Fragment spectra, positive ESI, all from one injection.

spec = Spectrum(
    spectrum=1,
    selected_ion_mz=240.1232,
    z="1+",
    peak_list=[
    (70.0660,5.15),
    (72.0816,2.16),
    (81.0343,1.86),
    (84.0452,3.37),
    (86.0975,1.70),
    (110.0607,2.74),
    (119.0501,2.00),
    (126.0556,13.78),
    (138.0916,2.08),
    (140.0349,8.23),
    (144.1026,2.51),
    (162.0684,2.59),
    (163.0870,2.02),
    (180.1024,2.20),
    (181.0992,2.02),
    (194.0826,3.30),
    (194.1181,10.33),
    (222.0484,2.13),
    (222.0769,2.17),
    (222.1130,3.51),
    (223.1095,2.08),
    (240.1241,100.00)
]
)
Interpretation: Likely formula C12H17NO4 ([M+H]+, ion C12H18NO4+). Observed at 7.8 min.
Peak formulas, by exact mass: 70.0660 = C4H8N+ (loss of C8H10O4) | 72.0816 = C4H10N+ (loss of C8H8O4) | 81.0343 = C5H5O+ (loss of C7H13NO3) | 84.0452 = C4H6NO+ (loss of C8H12O3) | 86.0975 = C5H12N+ (loss of C7H6O4) | 110.0607 = C6H8NO+ (loss of C6H10O3) | 119.0501 = C8H7O+ (loss of C4H11NO3) | 126.0556 = C6H8NO2+ (loss of C6H10O2) | 138.0916 = C8H12NO+ (loss of C4H6O3) | 140.0349 = C6H6NO3+ (loss of C6H12O) | 144.1026 = C7H14NO2+ (loss of C5H4O2) | 162.0684 = C10H10O2+• | 180.1024 = C10H14NO2+ (loss of C2H4O2) | 194.0826 = C10H12NO3+ (loss of C2H6O) | 194.1181 = C11H16NO2+ (loss of CH2O2) | 222.1130 = C12H16NO3+ (loss of H2O) | 240.1241 = C12H18NO4+ precursor

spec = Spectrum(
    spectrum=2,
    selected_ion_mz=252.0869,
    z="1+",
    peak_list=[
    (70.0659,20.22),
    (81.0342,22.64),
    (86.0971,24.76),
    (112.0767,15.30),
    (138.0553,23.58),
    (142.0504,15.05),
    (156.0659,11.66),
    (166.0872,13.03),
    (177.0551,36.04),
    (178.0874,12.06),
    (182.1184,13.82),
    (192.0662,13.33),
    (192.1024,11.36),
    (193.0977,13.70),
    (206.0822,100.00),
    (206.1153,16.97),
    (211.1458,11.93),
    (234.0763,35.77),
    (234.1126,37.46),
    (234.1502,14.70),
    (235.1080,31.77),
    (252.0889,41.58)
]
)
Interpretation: Ion formula C12H14NO5+; adduct and structure open. Observed at 7.8 min.
Peak formulas, by exact mass: 70.0659 = C4H8N+ (loss of C8H6O5) | 81.0342 = C5H5O+ (loss of C7H9NO4) | 112.0767 = C6H10NO+ (loss of C6H4O4) | 138.0553 = C7H8NO2+ (loss of C5H6O3) | 142.0504 = C6H8NO3+ (loss of C6H6O2) | 156.0659 = C7H10NO3+ (loss of C5H4O2) | 166.0872 = C9H12NO2+ (loss of C3H2O3) | 177.0551 = C10H9O3+ (loss of C2H5NO2) | 178.0874 = C10H12NO2+ (loss of C2H2O3) | 192.0662 = C10H10NO3+ (loss of C2H4O2) | 206.0822 = C11H12NO3+ (loss of CH2O2) | 234.0763 = C12H12NO4+ (loss of H2O) | 252.0889 = C12H14NO5+ precursor

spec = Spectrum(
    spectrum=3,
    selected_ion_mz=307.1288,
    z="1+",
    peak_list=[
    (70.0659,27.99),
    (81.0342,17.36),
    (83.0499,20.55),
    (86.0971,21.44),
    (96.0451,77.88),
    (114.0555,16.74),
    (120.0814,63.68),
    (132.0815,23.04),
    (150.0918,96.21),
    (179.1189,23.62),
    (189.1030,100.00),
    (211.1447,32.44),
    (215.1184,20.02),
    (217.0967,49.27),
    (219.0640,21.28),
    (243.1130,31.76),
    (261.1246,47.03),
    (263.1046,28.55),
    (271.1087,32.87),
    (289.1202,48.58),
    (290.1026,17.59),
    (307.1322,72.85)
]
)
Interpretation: Likely formula C15H18N2O5 ([M+H]+, ion C15H19N2O5+). Observed at 7.8 min.
Peak formulas, by exact mass: 70.0659 = C4H8N+ | 81.0342 = C5H5O+ | 83.0499 = C5H7O+ | 86.0971 = C5H12N+ | 96.0451 = C5H6NO+ | 114.0555 = C5H8NO2+ (loss of C10H11NO3) | 120.0814 = C8H10N+ (loss of C7H9NO5) | 132.0815 = C9H10N+ (loss of C6H9NO5) | 150.0918 = C9H12NO+ (loss of C6H7NO4) | 179.1189 = C10H15N2O+ (loss of C5H4O4) | 189.1030 = C11H13N2O+ (loss of C4H6O4) | 215.1184 = C13H15N2O+ (loss of C2H4O4) | 243.1130 = C14H15N2O2+ (loss of CH2O2 + H2O) | 261.1246 = C14H17N2O3+ (loss of CH2O2) | 263.1046 = C13H15N2O4+ (loss of C2H4O) | 271.1087 = C15H15N2O3+ (loss of 2 H2O) | 289.1202 = C15H17N2O4+ (loss of H2O) | 290.1026 = C15H16NO5+ (loss of NH3) | 307.1322 = C15H19N2O5+ precursor

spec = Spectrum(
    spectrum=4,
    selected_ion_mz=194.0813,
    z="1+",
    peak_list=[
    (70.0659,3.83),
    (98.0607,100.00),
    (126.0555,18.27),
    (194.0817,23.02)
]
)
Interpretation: Tentative composition C10H12NO3+. Observed at 7.8 min.
Peak formulas, by exact mass: 98.0607 = C5H8NO+ (loss of C5H4O2) | 126.0555 = C6H8NO2+ (loss of C4H4O) | 194.0817 = C10H12NO3+ precursor

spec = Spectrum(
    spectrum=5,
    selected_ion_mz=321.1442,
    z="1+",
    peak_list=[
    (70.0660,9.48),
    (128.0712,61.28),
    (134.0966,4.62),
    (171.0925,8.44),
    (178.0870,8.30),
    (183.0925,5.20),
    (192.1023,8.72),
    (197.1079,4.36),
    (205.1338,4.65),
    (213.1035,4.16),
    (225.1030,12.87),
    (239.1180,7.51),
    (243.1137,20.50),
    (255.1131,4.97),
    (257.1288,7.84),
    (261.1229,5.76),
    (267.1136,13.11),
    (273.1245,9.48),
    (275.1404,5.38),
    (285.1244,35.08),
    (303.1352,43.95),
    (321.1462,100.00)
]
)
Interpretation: Ion formula C16H21N2O5+; adduct and structure open. Observed at 7.8 min.
Peak formulas, by exact mass: 70.0660 = C4H8N+ | 128.0712 = C6H10NO2+ (loss of C10H11NO3) | 134.0966 = C9H12N+ (loss of C7H9NO5) | 171.0925 = C11H11N2+ (loss of C5H10O5) | 178.0870 = C10H12NO2+ (loss of C6H9NO3) | 183.0925 = C12H11N2+ (loss of C4H10O5) | 192.1023 = C11H14NO2+ (loss of C5H7NO3) | 197.1079 = C13H13N2+ (loss of C3H8O5) | 205.1338 = C12H17N2O+ (loss of C4H4O4) | 213.1035 = C13H13N2O+ (loss of C3H8O4) | 225.1030 = C14H13N2O+ (loss of C2H8O4) | 243.1137 = C14H15N2O2+ (loss of C2H6O3) | 255.1131 = C15H15N2O2+ (loss of CH6O3) | 257.1288 = C15H17N2O2+ (loss of CH2O2 + H2O) | 267.1136 = C16H15N2O2+ (loss of 3 H2O) | 273.1245 = C15H17N2O3+ (loss of CH4O2) | 275.1404 = C15H19N2O3+ (loss of CH2O2) | 285.1244 = C16H17N2O3+ (loss of 2 H2O) | 303.1352 = C16H19N2O4+ (loss of H2O) | 321.1462 = C16H21N2O5+ precursor

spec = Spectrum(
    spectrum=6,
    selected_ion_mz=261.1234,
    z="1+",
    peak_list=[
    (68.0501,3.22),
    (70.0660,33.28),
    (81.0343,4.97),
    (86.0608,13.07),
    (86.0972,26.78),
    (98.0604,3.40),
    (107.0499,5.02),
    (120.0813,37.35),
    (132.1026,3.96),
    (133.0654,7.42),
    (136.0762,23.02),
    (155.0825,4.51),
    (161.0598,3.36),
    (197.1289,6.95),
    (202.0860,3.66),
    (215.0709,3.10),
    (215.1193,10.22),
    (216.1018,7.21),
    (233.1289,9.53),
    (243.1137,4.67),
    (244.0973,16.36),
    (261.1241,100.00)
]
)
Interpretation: Ion formula C14H17N2O3+; adduct and structure open. Class: Carboxylic acids and derivatives. May be an in-source fragment. Observed at 7.8 min.
Peak formulas, by exact mass: 68.0501 = C4H6N+ (loss of C10H11NO3) | 70.0660 = C4H8N+ (loss of C10H9NO3) | 81.0343 = C5H5O+ (loss of C9H12N2O2) | 86.0608 = C4H8NO+ (loss of C10H9NO2) | 86.0972 = C5H12N+ (loss of C9H5NO3) | 98.0604 = C5H8NO+ (loss of C9H9NO2) | 107.0499 = C7H7O+ (loss of C7H10N2O2) | 120.0813 = C8H10N+ (loss of C6H7NO3) | 133.0654 = C9H9O+ (loss of C5H8N2O2) | 136.0762 = C8H10NO+ (loss of C6H7NO2) | 155.0825 = C7H11N2O2+ (loss of C7H6O) | 161.0598 = C10H9O2+ (loss of C4H8N2O) | 215.0709 = C13H11O3+ (loss of CH6N2) | 215.1193 = C13H15N2O+ (loss of CH2O2) | 233.1289 = C13H17N2O2+ (loss of CO) | 243.1137 = C14H15N2O2+ (loss of H2O) | 244.0973 = C14H14NO3+ (loss of NH3) | 261.1241 = C14H17N2O3+ precursor

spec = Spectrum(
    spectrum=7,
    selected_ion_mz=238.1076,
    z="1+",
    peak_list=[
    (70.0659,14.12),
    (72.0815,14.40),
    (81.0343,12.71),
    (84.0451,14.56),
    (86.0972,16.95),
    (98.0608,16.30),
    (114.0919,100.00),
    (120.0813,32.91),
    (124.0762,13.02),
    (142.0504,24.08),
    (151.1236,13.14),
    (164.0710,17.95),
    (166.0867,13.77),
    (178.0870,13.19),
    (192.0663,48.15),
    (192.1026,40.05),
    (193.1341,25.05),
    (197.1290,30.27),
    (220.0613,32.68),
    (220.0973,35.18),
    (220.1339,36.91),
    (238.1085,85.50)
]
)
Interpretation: Ion formula C12H16NO4+; adduct and structure open. Observed at 7.8 min.
Peak formulas, by exact mass: 70.0659 = C4H8N+ (loss of C8H8O4) | 72.0815 = C4H10N+ (loss of C8H6O4) | 81.0343 = C5H5O+ (loss of C7H11NO3) | 84.0451 = C4H6NO+ (loss of C8H10O3) | 86.0972 = C5H12N+ (loss of C7H4O4) | 98.0608 = C5H8NO+ (loss of C7H8O3) | 114.0919 = C6H12NO+ (loss of C6H4O3) | 120.0813 = C8H10N+ (loss of C4H6O4) | 124.0762 = C7H10NO+ (loss of C5H6O3) | 142.0504 = C6H8NO3+ (loss of C6H8O) | 164.0710 = C9H10NO2+ (loss of C3H6O2) | 166.0867 = C9H12NO2+ (loss of C3H4O2) | 178.0870 = C10H12NO2+ (loss of C2H4O2) | 192.0663 = C10H10NO3+ (loss of C2H6O) | 192.1026 = C11H14NO2+ (loss of CH2O2) | 220.0973 = C12H14NO3+ (loss of H2O) | 238.1085 = C12H16NO4+ precursor

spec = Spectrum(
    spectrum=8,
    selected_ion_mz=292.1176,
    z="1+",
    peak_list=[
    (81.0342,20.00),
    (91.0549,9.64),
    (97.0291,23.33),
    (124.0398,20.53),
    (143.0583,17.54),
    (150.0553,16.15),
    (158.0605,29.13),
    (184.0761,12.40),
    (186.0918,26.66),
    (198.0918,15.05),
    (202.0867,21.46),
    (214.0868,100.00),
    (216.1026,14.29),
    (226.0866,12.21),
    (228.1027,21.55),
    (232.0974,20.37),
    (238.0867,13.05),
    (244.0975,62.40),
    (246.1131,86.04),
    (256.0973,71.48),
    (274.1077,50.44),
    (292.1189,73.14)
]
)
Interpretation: Ion formula C15H18NO5+; adduct and structure open. Observed at 7.8 min.
Peak formulas, by exact mass: 81.0342 = C5H5O+ | 91.0549 = C7H7+ | 97.0291 = C5H5O2+ (loss of C10H13NO3) | 124.0398 = C6H6NO2+ (loss of C9H12O3) | 150.0553 = C8H8NO2+ (loss of C7H10O3) | 158.0605 = C10H8NO+ (loss of C5H10O4) | 184.0761 = C12H10NO+ (loss of C3H8O4) | 186.0918 = C12H12NO+ (loss of C3H6O4) | 198.0918 = C13H12NO+ (loss of C2H6O4) | 202.0867 = C12H12NO2+ (loss of C3H6O3) | 214.0868 = C13H12NO2+ (loss of C2H6O3) | 216.1026 = C13H14NO2+ (loss of C2H4O3) | 226.0866 = C14H12NO2+ (loss of CH6O3) | 228.1027 = C14H14NO2+ (loss of CH2O2 + H2O) | 232.0974 = C13H14NO3+ (loss of C2H4O2) | 238.0867 = C15H12NO2+ (loss of 3 H2O) | 244.0975 = C14H14NO3+ (loss of CH4O2) | 246.1131 = C14H16NO3+ (loss of CH2O2) | 256.0973 = C15H14NO3+ (loss of 2 H2O) | 274.1077 = C15H16NO4+ (loss of H2O) | 292.1189 = C15H18NO5+ precursor

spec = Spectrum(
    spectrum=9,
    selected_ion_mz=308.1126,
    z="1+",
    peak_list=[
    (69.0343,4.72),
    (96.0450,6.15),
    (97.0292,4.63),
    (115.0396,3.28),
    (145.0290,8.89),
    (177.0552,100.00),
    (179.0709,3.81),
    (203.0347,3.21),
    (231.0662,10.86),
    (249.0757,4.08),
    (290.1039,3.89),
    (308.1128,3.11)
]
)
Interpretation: Ion formula C15H18NO6+; adduct and structure open. Observed at 7.8 min.
Peak formulas, by exact mass: 69.0343 = C4H5O+ | 96.0450 = C5H6NO+ | 97.0292 = C5H5O2+ | 145.0290 = C9H5O2+ (loss of C6H13NO4) | 177.0552 = C10H9O3+ (loss of C5H9NO3) | 231.0662 = C13H11O4+ (loss of C2H7NO2) | 308.1128 = C15H18NO6+ precursor

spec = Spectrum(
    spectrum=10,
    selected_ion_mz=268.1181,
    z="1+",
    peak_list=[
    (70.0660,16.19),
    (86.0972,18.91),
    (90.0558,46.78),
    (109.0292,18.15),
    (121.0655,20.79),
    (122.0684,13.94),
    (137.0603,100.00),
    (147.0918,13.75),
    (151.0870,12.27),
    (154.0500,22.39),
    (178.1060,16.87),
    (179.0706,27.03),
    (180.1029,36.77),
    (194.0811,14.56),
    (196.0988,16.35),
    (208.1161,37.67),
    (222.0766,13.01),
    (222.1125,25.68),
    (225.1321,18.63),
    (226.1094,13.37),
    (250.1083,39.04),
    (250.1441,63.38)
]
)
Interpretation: Likely formula C13H17NO5 ([M+H]+, ion C13H18NO5+). Observed at 7.9 min.
Peak formulas, by exact mass: 70.0660 = C4H8N+ (loss of C9H10O5) | 86.0972 = C5H12N+ (loss of C8H6O5) | 90.0558 = C3H8NO2+ (loss of C10H10O3) | 109.0292 = C6H5O2+ (loss of C7H13NO3) | 121.0655 = C8H9O+ (loss of C5H9NO4) | 137.0603 = C8H9O2+ (loss of C5H9NO3) | 154.0500 = C7H8NO3+ (loss of C6H10O2) | 179.0706 = C10H11O3+ (loss of C3H7NO2) | 180.1029 = C10H14NO2+ (loss of C3H4O3) | 194.0811 = C10H12NO3+ (loss of C3H6O2) | 222.0766 = C11H12NO4+ (loss of C2H6O) | 226.1094 = C11H16NO4+ (loss of C2H2O) | 250.1083 = C13H16NO4+ (loss of H2O)

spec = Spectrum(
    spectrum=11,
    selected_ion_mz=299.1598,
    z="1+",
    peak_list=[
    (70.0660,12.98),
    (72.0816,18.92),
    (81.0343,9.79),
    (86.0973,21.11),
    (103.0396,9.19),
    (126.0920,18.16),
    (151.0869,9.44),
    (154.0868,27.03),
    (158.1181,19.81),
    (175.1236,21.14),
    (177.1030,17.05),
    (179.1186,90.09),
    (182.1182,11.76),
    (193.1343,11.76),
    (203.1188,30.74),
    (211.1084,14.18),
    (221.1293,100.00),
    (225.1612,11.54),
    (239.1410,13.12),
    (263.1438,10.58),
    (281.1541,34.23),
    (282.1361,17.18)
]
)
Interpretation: Ion formula C14H23N2O5+; adduct and structure open. Observed at 7.9 min.
Peak formulas, by exact mass: 70.0660 = C4H8N+ | 72.0816 = C4H10N+ | 81.0343 = C5H5O+ | 86.0973 = C5H12N+ | 103.0396 = C4H7O3+ (loss of C10H16N2O2) | 126.0920 = C7H12NO+ (loss of C7H11NO4) | 151.0869 = C8H11N2O+ (loss of C6H12O4) | 154.0868 = C8H12NO2+ (loss of C6H11NO3) | 158.1181 = C8H16NO2+ (loss of C6H7NO3) | 175.1236 = C11H15N2+ (loss of C3H8O5) | 177.1030 = C10H13N2O+ (loss of C4H10O4) | 179.1186 = C10H15N2O+ (loss of C4H8O4) | 182.1182 = C10H16NO2+ (loss of C4H7NO3) | 193.1343 = C11H17N2O+ (loss of C3H6O4) | 203.1188 = C12H15N2O+ (loss of C2H8O4) | 211.1084 = C10H15N2O3+ (loss of C4H8O2) | 221.1293 = C12H17N2O2+ (loss of C2H6O3) | 225.1612 = C12H21N2O2+ (loss of C2H2O3) | 239.1410 = C12H19N2O3+ (loss of C2H4O2)

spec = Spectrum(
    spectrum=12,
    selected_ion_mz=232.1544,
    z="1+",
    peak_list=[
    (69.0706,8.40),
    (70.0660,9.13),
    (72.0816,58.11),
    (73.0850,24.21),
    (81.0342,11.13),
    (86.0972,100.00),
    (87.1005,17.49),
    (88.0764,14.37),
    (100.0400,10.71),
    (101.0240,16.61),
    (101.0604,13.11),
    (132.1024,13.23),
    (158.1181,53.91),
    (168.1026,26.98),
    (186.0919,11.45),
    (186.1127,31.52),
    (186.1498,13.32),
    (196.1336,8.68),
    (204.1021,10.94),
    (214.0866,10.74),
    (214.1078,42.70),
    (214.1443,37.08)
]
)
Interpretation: Ion formula C11H22NO4+; adduct and structure open. Observed at 7.9 min.
Peak formulas, by exact mass: 69.0706 = C5H9+ (loss of C6H13NO4) | 70.0660 = C4H8N+ (loss of C7H14O4) | 72.0816 = C4H10N+ (loss of C7H12O4) | 81.0342 = C5H5O+ (loss of C6H17NO3) | 86.0972 = C5H12N+ (loss of C6H10O4) | 88.0764 = C4H10NO+ (loss of C7H12O3) | 100.0400 = C4H6NO2+ (loss of C7H16O2) | 101.0240 = C4H5O3+ (loss of C7H17NO) | 101.0604 = C5H9O2+ (loss of C6H13NO2) | 132.1024 = C6H14NO2+ (loss of C5H8O2) | 158.1181 = C8H16NO2+ (loss of C3H6O2) | 168.1026 = C9H14NO2+ (loss of C2H8O2) | 186.1127 = C9H16NO3+ (loss of C2H6O) | 186.1498 = C10H20NO2+ (loss of CH2O2) | 196.1336 = C11H18NO2+ (loss of 2 H2O) | 214.1443 = C11H20NO3+ (loss of H2O)

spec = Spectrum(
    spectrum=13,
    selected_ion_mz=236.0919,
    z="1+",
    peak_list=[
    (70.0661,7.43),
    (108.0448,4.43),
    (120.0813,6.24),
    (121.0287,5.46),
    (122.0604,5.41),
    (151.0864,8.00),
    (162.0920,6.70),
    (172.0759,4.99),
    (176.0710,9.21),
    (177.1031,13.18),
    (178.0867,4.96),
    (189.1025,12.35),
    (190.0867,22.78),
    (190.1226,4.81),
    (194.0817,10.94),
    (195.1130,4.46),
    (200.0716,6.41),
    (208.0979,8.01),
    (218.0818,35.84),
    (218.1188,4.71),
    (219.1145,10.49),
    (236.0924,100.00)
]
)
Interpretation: Ion formula C12H14NO4+; adduct and structure open. Observed at 7.9 min.
Peak formulas, by exact mass: 70.0661 = C4H8N+ (loss of C8H6O4) | 108.0448 = C6H6NO+ (loss of C6H8O3) | 120.0813 = C8H10N+ (loss of C4H4O4) | 121.0287 = C7H5O2+ (loss of C5H9NO2) | 122.0604 = C7H8NO+ (loss of C5H6O3) | 162.0920 = C10H12NO+ (loss of C2H2O3) | 172.0759 = C11H10NO+ (loss of CH2O2 + H2O) | 176.0710 = C10H10NO2+ (loss of C2H4O2) | 178.0867 = C10H12NO2+ (loss of C2H2O2) | 190.0867 = C11H12NO2+ (loss of CH2O2) | 194.0817 = C10H12NO3+ (loss of C2H2O) | 200.0716 = C12H10NO2+ (loss of 2 H2O) | 208.0979 = C11H14NO3+ (loss of CO) | 218.0818 = C12H12NO3+ (loss of H2O) | 236.0924 = C12H14NO4+ precursor

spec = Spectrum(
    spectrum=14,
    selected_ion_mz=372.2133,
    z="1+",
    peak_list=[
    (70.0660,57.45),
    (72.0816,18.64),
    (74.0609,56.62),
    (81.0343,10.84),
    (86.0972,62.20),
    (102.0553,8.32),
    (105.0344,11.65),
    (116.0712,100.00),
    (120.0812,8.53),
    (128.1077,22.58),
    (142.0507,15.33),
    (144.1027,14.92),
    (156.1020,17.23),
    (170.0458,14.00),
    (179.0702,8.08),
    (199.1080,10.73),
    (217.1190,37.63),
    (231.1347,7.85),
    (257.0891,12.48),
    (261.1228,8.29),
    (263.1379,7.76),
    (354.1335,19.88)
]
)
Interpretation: Likely formula C17H29N3O6 ([M+H]+, ion C17H30N3O6+). Observed at 7.9 min.
Peak formulas, by exact mass: 70.0660 = C4H8N+ | 72.0816 = C4H10N+ | 74.0609 = C3H8NO+ | 81.0343 = C5H5O+ | 86.0972 = C5H12N+ | 102.0553 = C4H8NO2+ | 105.0344 = C7H5O+ | 116.0712 = C5H10NO2+ | 120.0812 = C8H10N+ | 128.1077 = C7H14NO+ | 142.0507 = C6H8NO3+ | 144.1027 = C7H14NO2+ | 156.1020 = C8H14NO2+ | 170.0458 = C7H8NO4+ | 199.1080 = C9H15N2O3+ (loss of C8H15NO3) | 217.1190 = C9H17N2O4+ (loss of C8H13NO2) | 231.1347 = C10H19N2O4+ (loss of C7H11NO2)

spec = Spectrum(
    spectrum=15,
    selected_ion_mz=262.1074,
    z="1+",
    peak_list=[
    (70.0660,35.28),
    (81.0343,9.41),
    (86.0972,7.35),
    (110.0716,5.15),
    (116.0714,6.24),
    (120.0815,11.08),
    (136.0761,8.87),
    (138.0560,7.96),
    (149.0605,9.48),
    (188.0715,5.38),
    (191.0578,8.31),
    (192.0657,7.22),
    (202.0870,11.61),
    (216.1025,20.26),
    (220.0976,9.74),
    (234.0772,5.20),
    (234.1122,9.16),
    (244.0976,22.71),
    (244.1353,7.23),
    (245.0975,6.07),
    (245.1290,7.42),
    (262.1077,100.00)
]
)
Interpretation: Ion formula C14H16NO4+; adduct and structure open. Observed at 8.0 min.
Peak formulas, by exact mass: 70.0660 = C4H8N+ (loss of C10H8O4) | 81.0343 = C5H5O+ (loss of C9H11NO3) | 116.0714 = C5H10NO2+ (loss of C9H6O2) | 120.0815 = C8H10N+ (loss of C6H6O4) | 136.0761 = C8H10NO+ (loss of C6H6O3) | 138.0560 = C7H8NO2+ (loss of C7H8O2) | 149.0605 = C9H9O2+ (loss of C5H7NO2) | 188.0715 = C11H10NO2+ (loss of C3H6O2) | 191.0578 = C10H9NO3+• | 192.0657 = C10H10NO3+ (loss of C4H6O) | 202.0870 = C12H12NO2+ (loss of C2H4O2) | 216.1025 = C13H14NO2+ (loss of CH2O2) | 220.0976 = C12H14NO3+ (loss of C2H2O) | 234.0772 = C12H12NO4+ (loss of C2H4) | 244.0976 = C14H14NO3+ (loss of H2O) | 262.1077 = C14H16NO4+ precursor

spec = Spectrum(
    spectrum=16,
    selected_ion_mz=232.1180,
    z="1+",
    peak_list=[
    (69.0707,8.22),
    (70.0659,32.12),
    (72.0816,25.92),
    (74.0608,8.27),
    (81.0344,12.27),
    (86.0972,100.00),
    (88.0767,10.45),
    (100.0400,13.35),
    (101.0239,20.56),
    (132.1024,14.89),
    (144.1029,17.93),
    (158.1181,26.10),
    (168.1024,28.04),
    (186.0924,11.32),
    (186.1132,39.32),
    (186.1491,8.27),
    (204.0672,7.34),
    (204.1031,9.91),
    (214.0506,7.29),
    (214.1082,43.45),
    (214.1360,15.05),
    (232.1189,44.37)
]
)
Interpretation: Ion formula C10H18NO5+; adduct and structure open. Observed at 8.0 min.
Peak formulas, by exact mass: 69.0707 = C5H9+ (loss of C5H9NO5) | 70.0659 = C4H8N+ (loss of C6H10O5) | 72.0816 = C4H10N+ (loss of C6H8O5) | 74.0608 = C3H8NO+ (loss of C7H10O4) | 81.0344 = C5H5O+ (loss of C5H13NO4) | 86.0972 = C5H12N+ (loss of C5H6O5) | 88.0767 = C4H10NO+ (loss of C6H8O4) | 100.0400 = C4H6NO2+ (loss of C6H12O3) | 101.0239 = C4H5O3+ (loss of C6H13NO2) | 132.1024 = C6H14NO2+ (loss of C4H4O3) | 144.1029 = C7H14NO2+ (loss of C3H4O3) | 158.1181 = C8H16NO2+ (loss of C2H2O3) | 168.1024 = C9H14NO2+ (loss of CH2O2 + H2O) | 186.1132 = C9H16NO3+ (loss of CH2O2) | 214.1082 = C10H16NO4+ (loss of H2O) | 232.1189 = C10H18NO5+ precursor

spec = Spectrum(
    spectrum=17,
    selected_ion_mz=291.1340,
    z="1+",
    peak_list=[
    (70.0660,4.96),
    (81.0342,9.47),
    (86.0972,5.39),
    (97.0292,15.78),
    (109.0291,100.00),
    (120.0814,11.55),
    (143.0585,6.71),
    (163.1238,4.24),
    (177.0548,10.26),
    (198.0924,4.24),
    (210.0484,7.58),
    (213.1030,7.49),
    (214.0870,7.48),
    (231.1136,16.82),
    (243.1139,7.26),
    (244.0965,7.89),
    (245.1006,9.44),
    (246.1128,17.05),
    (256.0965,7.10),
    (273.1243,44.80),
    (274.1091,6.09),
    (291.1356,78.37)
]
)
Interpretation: Ion formula C15H19N2O4+; adduct and structure open. Observed at 8.0 min.
Peak formulas, by exact mass: 70.0660 = C4H8N+ | 81.0342 = C5H5O+ | 86.0972 = C5H12N+ | 97.0292 = C5H5O2+ (loss of C10H14N2O2) | 109.0291 = C6H5O2+ (loss of C9H14N2O2) | 120.0814 = C8H10N+ (loss of C7H9NO4) | 163.1238 = C10H15N2+ (loss of C5H4O4) | 177.0548 = C10H9O3+ (loss of C5H10N2O) | 198.0924 = C13H12NO+ (loss of C2H7NO3) | 213.1030 = C13H13N2O+ (loss of C2H6O3) | 214.0870 = C13H12NO2+ (loss of C2H7NO2) | 231.1136 = C13H15N2O2+ (loss of C2H4O2) | 243.1139 = C14H15N2O2+ (loss of CH4O2) | 246.1128 = C14H16NO3+ (loss of CH3NO) | 273.1243 = C15H17N2O3+ (loss of H2O) | 274.1091 = C15H16NO4+ (loss of NH3) | 291.1356 = C15H19N2O4+ precursor

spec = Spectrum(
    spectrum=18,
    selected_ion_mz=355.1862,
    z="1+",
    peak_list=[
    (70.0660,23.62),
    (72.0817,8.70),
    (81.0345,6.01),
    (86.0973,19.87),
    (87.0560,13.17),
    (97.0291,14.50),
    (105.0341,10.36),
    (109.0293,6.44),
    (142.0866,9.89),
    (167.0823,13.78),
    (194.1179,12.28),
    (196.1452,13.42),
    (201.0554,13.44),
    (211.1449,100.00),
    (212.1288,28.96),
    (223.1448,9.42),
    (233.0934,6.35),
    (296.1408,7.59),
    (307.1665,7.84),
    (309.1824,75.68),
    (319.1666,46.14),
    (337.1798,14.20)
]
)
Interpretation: Likely formula C17H26N2O6 ([M+H]+, ion C17H27N2O6+). Observed at 8.0 min.
Peak formulas, by exact mass: 70.0660 = C4H8N+ | 72.0817 = C4H10N+ | 81.0345 = C5H5O+ | 86.0973 = C5H12N+ | 87.0560 = C3H7N2O+ | 97.0291 = C5H5O2+ | 105.0341 = C7H5O+ | 109.0293 = C6H5O2+ | 142.0866 = C7H12NO2+ | 167.0823 = C8H11N2O2+ (loss of C9H16O4) | 194.1179 = C11H16NO2+ (loss of C6H11NO4) | 211.1449 = C11H19N2O2+ (loss of C6H8O4) | 212.1288 = C11H18NO3+ (loss of C6H9NO3) | 223.1448 = C12H19N2O2+ (loss of C5H8O4) | 307.1665 = C16H23N2O4+ (loss of CH4O2) | 309.1824 = C16H25N2O4+ (loss of CH2O2) | 319.1666 = C17H23N2O4+ (loss of 2 H2O)

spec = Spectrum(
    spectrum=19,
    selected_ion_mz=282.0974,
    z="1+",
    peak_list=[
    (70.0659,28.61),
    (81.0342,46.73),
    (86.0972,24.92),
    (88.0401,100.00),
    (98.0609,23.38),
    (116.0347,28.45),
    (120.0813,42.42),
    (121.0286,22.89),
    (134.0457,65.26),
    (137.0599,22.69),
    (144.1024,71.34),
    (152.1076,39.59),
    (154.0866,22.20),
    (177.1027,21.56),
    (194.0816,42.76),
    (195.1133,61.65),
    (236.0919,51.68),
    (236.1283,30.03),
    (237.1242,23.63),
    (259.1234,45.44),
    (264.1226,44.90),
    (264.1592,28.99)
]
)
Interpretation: Likely formula C13H15NO6 ([M+H]+, ion C13H16NO6+). Observed at 8.0 min.
Peak formulas, by exact mass: 70.0659 = C4H8N+ | 81.0342 = C5H5O+ | 86.0972 = C5H12N+ (loss of C8H4O6) | 88.0401 = C3H6NO2+ (loss of C10H10O4) | 98.0609 = C5H8NO+ (loss of C8H8O5) | 116.0347 = C4H6NO3+ (loss of C9H10O3) | 120.0813 = C8H10N+ (loss of C5H6O6) | 121.0286 = C7H5O2+ (loss of C6H11NO4) | 134.0457 = C4H8NO4+ (loss of C9H8O2) | 137.0599 = C8H9O2+ (loss of C5H7NO4) | 152.1076 = C9H14NO+ (loss of C4H2O5) | 154.0866 = C8H12NO2+ (loss of C5H4O4) | 194.0816 = C10H12NO3+ (loss of C3H4O3) | 236.0919 = C12H14NO4+ (loss of CH2O2)

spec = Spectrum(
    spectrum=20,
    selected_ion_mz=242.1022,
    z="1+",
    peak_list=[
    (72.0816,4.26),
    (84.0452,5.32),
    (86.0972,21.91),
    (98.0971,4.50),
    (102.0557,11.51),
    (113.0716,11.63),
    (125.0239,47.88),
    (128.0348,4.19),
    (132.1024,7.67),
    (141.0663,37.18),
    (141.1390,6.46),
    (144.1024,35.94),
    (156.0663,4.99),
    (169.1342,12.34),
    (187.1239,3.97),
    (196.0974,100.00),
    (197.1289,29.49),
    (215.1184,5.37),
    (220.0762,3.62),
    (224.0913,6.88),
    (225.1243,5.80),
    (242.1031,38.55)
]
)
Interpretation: Likely formula C11H15NO5 ([M+H]+, ion C11H16NO5+). Class: Carboxylic acids and derivatives. Observed at 8.0 min.
Peak formulas, by exact mass: 72.0816 = C4H10N+ (loss of C7H6O5) | 84.0452 = C4H6NO+ (loss of C7H10O4) | 86.0972 = C5H12N+ (loss of C6H4O5) | 98.0971 = C6H12N+ (loss of C5H4O5) | 102.0557 = C4H8NO2+ (loss of C7H8O3) | 125.0239 = C6H5O3+ (loss of C5H11NO2) | 128.0348 = C5H6NO3+ (loss of C6H10O2) | 144.1024 = C7H14NO2+ (loss of C4H2O3) | 156.0663 = C7H10NO3+ (loss of C4H6O2) | 196.0974 = C10H14NO3+ (loss of CH2O2) | 242.1031 = C11H16NO5+ precursor

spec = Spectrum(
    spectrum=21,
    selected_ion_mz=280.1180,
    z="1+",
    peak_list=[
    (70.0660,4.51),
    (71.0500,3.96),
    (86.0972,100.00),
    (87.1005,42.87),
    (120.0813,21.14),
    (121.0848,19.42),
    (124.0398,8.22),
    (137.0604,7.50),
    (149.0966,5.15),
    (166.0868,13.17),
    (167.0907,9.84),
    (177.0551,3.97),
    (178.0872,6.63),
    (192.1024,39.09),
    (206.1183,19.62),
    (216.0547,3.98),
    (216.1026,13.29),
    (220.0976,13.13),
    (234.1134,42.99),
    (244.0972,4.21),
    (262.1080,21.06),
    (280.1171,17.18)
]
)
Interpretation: Likely formula C14H17NO5 ([M+H]+, ion C14H18NO5+). Observed at 8.0 min.
Peak formulas, by exact mass: 70.0660 = C4H8N+ | 86.0972 = C5H12N+ (loss of C9H6O5) | 120.0813 = C8H10N+ (loss of C6H8O5) | 124.0398 = C6H6NO2+ (loss of C8H12O3) | 137.0604 = C8H9O2+ (loss of C6H9NO3) | 149.0966 = C10H13O+ (loss of C4H5NO4) | 166.0868 = C9H12NO2+ (loss of C5H6O3) | 178.0872 = C10H12NO2+ (loss of C4H6O3) | 192.1024 = C11H14NO2+ (loss of C3H4O3) | 206.1183 = C12H16NO2+ (loss of C2H2O3) | 216.1026 = C13H14NO2+ (loss of CH2O2 + H2O) | 220.0976 = C12H14NO3+ (loss of C2H4O2) | 234.1134 = C13H16NO3+ (loss of CH2O2) | 244.0972 = C14H14NO3+ (loss of 2 H2O) | 262.1080 = C14H16NO4+ (loss of H2O) | 280.1171 = C14H18NO5+ precursor

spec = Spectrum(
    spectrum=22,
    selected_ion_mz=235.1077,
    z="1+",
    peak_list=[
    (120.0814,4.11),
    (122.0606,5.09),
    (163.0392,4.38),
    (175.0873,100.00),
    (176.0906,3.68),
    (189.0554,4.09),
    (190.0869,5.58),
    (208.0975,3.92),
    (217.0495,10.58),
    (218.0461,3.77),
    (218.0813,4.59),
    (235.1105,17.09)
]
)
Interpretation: Likely formula C12H14N2O3 ([M+H]+, ion C12H15N2O3+). Observed at 8.0 min.
Peak formulas, by exact mass: 120.0814 = C8H10N+ (loss of C4H5NO3) | 122.0606 = C7H8NO+ (loss of C5H7NO2) | 163.0392 = C9H7O3+ (loss of C3H8N2) | 175.0873 = C10H11N2O+ (loss of C2H4O2) | 189.0554 = C11H9O3+ (loss of CH6N2) | 190.0869 = C11H12NO2+ (loss of CH3NO) | 218.0813 = C12H12NO3+ (loss of NH3) | 235.1105 = C12H15N2O3+ precursor

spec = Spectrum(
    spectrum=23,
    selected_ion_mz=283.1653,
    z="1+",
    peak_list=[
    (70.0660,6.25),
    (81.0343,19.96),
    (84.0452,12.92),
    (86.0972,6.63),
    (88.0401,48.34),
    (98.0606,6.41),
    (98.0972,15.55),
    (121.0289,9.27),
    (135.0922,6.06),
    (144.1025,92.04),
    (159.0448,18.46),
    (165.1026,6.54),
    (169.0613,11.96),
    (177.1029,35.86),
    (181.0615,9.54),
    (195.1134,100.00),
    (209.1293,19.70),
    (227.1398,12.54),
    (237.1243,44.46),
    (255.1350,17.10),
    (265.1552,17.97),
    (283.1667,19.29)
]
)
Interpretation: Tentative composition C14H23N2O4+. Observed at 8.0 min.
Peak formulas, by exact mass: 70.0660 = C4H8N+ | 81.0343 = C5H5O+ | 84.0452 = C4H6NO+ (loss of C10H17NO3) | 86.0972 = C5H12N+ (loss of C9H11NO4) | 88.0401 = C3H6NO2+ (loss of C11H17NO2) | 98.0606 = C5H8NO+ (loss of C9H15NO3) | 98.0972 = C6H12N+ (loss of C8H11NO4) | 121.0289 = C7H5O2+ (loss of C7H18N2O2) | 135.0922 = C8H11N2+ (loss of C6H12O4) | 144.1025 = C7H14NO2+ (loss of C7H9NO2) | 165.1026 = C9H13N2O+ (loss of C5H10O3) | 169.0613 = C7H9N2O3+ (loss of C7H14O) | 177.1029 = C10H13N2O+ (loss of C4H10O3) | 181.0615 = C8H9N2O3+ (loss of C6H14O) | 195.1134 = C10H15N2O2+ (loss of C4H8O2) | 209.1293 = C11H17N2O2+ (loss of C3H6O2) | 227.1398 = C11H19N2O3+ (loss of C3H4O) | 237.1243 = C12H17N2O3+ (loss of C2H6O) | 255.1350 = C12H19N2O4+ (loss of C2H4) | 265.1552 = C14H21N2O3+ (loss of H2O) | 283.1667 = C14H23N2O4+ precursor

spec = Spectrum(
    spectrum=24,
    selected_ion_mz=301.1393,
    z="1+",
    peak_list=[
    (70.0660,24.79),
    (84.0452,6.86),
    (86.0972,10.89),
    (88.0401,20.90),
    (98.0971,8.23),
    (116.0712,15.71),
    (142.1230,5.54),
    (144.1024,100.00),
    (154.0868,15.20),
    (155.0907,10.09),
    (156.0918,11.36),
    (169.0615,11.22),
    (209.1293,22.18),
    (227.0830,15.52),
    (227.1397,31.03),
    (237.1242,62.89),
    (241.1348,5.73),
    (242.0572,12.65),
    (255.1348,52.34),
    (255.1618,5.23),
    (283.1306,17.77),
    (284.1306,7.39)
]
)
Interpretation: Likely formula C13H20N2O6 ([M+H]+, ion C13H21N2O6+). Observed at 8.0 min.
Peak formulas, by exact mass: 70.0660 = C4H8N+ | 84.0452 = C4H6NO+ | 86.0972 = C5H12N+ | 88.0401 = C3H6NO2+ | 98.0971 = C6H12N+ | 116.0712 = C5H10NO2+ (loss of C8H11NO4) | 142.1230 = C8H16NO+ (loss of C5H5NO5) | 144.1024 = C7H14NO2+ (loss of C6H7NO4) | 154.0868 = C8H12NO2+ (loss of C5H9NO4) | 169.0615 = C7H9N2O3+ (loss of C6H12O3) | 209.1293 = C11H17N2O2+ (loss of C2H4O4) | 227.1397 = C11H19N2O3+ (loss of C2H2O3) | 237.1242 = C12H17N2O3+ (loss of CH2O2 + H2O) | 255.1348 = C12H19N2O4+ (loss of CH2O2) | 283.1306 = C13H19N2O5+ (loss of H2O)

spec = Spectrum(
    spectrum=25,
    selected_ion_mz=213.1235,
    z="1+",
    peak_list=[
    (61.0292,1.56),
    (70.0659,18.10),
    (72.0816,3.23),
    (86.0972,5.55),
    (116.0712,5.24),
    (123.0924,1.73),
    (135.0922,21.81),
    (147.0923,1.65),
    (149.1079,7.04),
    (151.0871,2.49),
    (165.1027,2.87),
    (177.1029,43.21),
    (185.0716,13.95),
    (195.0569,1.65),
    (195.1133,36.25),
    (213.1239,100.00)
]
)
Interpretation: Ion formula C10H17N2O3+; adduct and structure open. Observed at 8.1 min.
Peak formulas, by exact mass: 70.0659 = C4H8N+ (loss of C6H9NO3) | 72.0816 = C4H10N+ (loss of C6H7NO3) | 86.0972 = C5H12N+ (loss of C5H5NO3) | 116.0712 = C5H10NO2+ (loss of C5H7NO) | 135.0922 = C8H11N2+ (loss of C2H6O3) | 149.1079 = C9H13N2+ (loss of CH2O2 + H2O) | 151.0871 = C8H11N2O+ (loss of C2H6O2) | 165.1027 = C9H13N2O+ (loss of CH4O2) | 177.1029 = C10H13N2O+ (loss of 2 H2O) | 195.1133 = C10H15N2O2+ (loss of H2O) | 213.1239 = C10H17N2O3+ precursor

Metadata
Source given for the study: cereal vinegar sediment (food)
Mass spectrometer: Q Exactive HF-X
Study design: Untargeted LC-MS/MS profiling of the metabolite composition of cereal vinegar sediment, a precipitate from traditional grain vinegar. Runs are replicate extracts of the same sediment in positive mode; the hepatoprotective mouse study is not part of these runs.
Extract: 80% methanol
Material: cereal vinegar sediment
Method: positive mode, HSS T3, Q Exactive HF-X
Study: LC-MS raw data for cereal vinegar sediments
